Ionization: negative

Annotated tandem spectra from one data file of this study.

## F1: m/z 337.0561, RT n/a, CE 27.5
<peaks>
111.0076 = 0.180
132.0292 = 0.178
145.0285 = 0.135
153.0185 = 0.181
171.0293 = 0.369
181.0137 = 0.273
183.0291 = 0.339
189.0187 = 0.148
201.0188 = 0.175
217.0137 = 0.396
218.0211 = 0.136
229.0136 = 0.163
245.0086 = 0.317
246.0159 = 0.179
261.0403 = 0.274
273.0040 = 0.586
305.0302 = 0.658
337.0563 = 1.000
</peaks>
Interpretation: The ion is C15H13O9-. Confidence 1.00.
Peaks:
- 153.0185 C7H5O4-
- 171.0293 C7H7O5-
- 181.0137 C8H5O5-
- 183.0291 C8H7O5-
- 261.0403 C13H9O6-
- 305.0302 C14H9O8-
- 337.0563 precursor

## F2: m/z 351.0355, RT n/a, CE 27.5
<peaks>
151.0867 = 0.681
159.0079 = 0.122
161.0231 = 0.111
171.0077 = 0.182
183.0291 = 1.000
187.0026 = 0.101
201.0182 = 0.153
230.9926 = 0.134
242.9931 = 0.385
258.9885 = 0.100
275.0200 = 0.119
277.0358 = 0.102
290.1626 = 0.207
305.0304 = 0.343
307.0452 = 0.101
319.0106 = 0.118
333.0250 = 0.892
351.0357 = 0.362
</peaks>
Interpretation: The ion is C15H11O10-. Confidence 0.98.
Peaks:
- 183.0291 C8H7O5-
- 275.0200 C13H7O7-
- 277.0358 C13H9O7-
- 305.0304 C14H9O8-
- 307.0452 C14H11O8-
- 333.0250 C15H9O9-
- 351.0357 precursor

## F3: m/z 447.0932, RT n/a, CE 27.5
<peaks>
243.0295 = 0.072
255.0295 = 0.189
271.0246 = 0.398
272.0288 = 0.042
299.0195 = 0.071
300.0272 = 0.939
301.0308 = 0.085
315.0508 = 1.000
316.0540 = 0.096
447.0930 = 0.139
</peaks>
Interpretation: Ion C21H19O11-, likely [M-H]- of C21H20O11; structure open. Class: Flavonoids. Confidence 0.99.
Peaks:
- 243.0295 C13H7O5-
- 300.0272 C15H8O7-•
- 315.0508 C16H11O7-
- 447.0930 precursor

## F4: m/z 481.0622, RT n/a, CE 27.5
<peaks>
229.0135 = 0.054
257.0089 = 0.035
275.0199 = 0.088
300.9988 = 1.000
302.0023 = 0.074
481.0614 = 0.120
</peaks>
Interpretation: Ion C20H17O14-, likely [M-H]- of C20H18O14; structure open. Class: Tannins. Confidence 0.99.
Peaks:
- 275.0199 C13H7O7-
- 481.0614 precursor

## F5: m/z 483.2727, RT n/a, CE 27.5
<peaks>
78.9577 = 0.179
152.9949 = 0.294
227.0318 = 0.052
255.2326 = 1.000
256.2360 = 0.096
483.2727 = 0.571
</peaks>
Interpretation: LPG 16:0, C22H45O9P, [M-H]-; lysophosphatidylglycerol by its class-specific fragments. Branching and the place of the chain on the backbone are not determined.
Peaks:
- 152.9949 C3H6O5P-
- 227.0318 C6H12O7P-
- 255.2326 C16H31O2-
- 483.2727 precursor

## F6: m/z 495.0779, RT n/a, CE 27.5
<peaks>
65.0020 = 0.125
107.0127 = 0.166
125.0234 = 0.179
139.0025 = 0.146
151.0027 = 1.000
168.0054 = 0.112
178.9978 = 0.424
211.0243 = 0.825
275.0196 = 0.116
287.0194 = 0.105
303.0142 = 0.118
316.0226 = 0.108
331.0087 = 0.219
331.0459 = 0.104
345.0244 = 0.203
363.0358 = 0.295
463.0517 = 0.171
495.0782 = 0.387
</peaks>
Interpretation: The ion is C21H19O14-. Confidence 0.99.
Peaks:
- 211.0243 C9H7O6-
- 275.0196 C13H7O7-
- 316.0226 C15H8O8-•
- 331.0459 C16H11O8-
- 345.0244 C16H9O9-
- 363.0358 C16H11O10-
- 463.0517 C20H15O13-
- 495.0782 precursor

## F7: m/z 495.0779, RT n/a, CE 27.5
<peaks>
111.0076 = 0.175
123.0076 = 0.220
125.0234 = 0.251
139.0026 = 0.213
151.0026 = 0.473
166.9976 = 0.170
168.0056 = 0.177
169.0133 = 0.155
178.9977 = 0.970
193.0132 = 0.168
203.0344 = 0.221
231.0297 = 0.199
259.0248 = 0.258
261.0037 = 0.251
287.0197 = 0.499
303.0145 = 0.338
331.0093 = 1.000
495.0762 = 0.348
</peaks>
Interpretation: Ion C21H19O14-, likely [M-H]- of C21H20O14; structure open. Confidence 0.94.
Peaks:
- 168.0056 C7H4O5-•
- 169.0133 C7H5O5-
- 203.0344 C11H7O4-
- 231.0297 C12H7O5-
- 259.0248 C13H7O6-
- 495.0762 precursor

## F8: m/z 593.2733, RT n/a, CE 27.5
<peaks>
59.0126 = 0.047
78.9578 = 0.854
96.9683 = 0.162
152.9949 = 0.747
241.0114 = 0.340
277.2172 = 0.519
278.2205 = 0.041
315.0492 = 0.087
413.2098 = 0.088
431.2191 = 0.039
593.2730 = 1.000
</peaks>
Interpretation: Fragments are those of a lysophosphatidylinositol. Mass fits LPI 18:3, C27H47O12P, as [M-H]-.
Peaks:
- 152.9949 C3H6O5P-
- 241.0114 C6H10O8P-
- 277.2172 C18H29O2-
- 315.0492 C9H16O10P-
- 413.2098 C21H34O6P-
- 431.2191 C21H36O7P-
- 593.2730 precursor
